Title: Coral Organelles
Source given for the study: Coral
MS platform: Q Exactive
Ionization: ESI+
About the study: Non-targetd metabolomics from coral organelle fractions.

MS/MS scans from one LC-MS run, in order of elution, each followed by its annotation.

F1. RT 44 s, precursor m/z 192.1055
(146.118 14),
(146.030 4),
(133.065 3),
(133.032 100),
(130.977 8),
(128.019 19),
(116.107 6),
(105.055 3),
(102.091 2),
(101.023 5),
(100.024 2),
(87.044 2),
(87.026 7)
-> Ion formula C8H18NO2S+; adduct and structure open.
Candidates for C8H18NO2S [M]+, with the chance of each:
- [(1S)-1-carboxy-3-methylsulfanylpropyl]-trimethylazanium, CSCCC(C(=O)O)[N+](C)(C)C (0.30)
- none of these (0.70)

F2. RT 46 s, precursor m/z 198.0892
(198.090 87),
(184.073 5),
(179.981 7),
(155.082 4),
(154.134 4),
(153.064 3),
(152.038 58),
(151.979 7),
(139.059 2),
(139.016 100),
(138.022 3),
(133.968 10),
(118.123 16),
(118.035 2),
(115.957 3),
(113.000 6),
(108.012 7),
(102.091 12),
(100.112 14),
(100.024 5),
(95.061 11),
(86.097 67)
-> Ion formula C8H17KNO2+; adduct and structure open. This ion alone may not settle the call.

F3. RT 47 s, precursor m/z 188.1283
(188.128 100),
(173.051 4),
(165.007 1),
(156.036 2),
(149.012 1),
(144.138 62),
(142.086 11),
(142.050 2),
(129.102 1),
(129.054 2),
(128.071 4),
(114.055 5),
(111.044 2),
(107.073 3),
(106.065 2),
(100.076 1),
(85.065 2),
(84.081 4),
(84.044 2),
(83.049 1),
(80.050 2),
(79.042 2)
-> Ion formula C9H18NO3+; adduct and structure open.

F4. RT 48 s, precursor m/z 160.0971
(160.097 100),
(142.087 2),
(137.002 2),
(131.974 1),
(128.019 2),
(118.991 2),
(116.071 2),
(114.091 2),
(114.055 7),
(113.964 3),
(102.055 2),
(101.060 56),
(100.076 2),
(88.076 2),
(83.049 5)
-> Neutral formula C7H13NO3 ([M+H]+); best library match C2:0 N-Acyl 5-aminovaleric acid, SMILES CC(=O)NCCCCC(=O)O. Belongs to Lipids and lipid-like molecules > Fatty Acyls.

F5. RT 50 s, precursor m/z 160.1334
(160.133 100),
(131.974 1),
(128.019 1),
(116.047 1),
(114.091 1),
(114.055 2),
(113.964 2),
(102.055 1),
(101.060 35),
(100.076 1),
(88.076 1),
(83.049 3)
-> Ion formula C8H18NO2+; adduct and structure open.

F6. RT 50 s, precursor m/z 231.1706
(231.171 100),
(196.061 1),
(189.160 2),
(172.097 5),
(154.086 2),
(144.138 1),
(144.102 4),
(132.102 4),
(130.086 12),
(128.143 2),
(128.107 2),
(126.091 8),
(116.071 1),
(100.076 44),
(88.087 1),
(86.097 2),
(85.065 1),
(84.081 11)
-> Ion formula C11H23N2O3+; adduct and structure open.

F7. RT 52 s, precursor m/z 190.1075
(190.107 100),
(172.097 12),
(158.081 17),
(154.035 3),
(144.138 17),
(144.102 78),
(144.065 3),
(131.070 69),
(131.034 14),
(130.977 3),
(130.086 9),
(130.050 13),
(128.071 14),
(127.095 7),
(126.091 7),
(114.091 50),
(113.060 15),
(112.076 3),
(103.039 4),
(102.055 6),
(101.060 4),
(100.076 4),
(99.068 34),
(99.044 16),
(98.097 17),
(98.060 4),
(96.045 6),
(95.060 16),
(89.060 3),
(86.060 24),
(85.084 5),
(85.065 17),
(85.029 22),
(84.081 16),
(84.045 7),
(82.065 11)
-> Ion formula C8H16NO4+; adduct and structure open.

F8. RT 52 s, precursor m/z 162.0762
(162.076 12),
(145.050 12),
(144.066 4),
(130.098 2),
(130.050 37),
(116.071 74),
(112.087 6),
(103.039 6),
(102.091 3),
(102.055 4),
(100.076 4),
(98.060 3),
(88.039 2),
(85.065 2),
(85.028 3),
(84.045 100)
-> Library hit: Glutamic acid gamma methyl ester; C6H11NO4; [M+H]+; COC(=O)CCC(N)C(=O)O.

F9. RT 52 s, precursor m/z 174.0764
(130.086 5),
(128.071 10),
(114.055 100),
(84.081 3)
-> C7H12NO4+; most likely C7H11NO4 as [M+H]+. No structure assigned.
Candidates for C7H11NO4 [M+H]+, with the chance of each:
- O=C(O)CCN1CCC1C(=O)O (in silico) (0.17)
- 5-carboxymethylproline, O=C(O)CC1CCC(C(=O)O)N1 (0.04)
- none of these (0.79)

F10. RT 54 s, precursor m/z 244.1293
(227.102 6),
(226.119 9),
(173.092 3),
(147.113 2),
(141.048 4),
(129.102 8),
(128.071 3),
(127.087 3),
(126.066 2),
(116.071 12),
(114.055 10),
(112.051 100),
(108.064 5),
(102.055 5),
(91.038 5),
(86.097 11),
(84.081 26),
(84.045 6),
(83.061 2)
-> C10H18N3O4+; most likely C10H17N3O4 as [M+H]+. No structure assigned.

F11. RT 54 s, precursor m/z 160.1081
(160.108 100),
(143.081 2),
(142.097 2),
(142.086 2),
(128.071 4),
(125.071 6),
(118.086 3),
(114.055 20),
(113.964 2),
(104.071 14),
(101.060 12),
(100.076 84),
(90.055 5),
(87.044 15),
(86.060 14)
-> C6H14N3O2+; most likely C6H13N3O2 as [M+H]+. No structure assigned.

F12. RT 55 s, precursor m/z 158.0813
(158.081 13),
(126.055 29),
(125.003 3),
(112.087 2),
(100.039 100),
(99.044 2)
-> Ion formula C7H12NO3+; adduct and structure open.
Candidates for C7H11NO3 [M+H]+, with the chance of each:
- COCCOC(=O)CCC#N (in silico) (0.07)
- 1-(1-methoxyethyl)pyrrole-2,5-diol, COC(C)n1c(O)ccc1O (0.03)
- none of these (0.90)
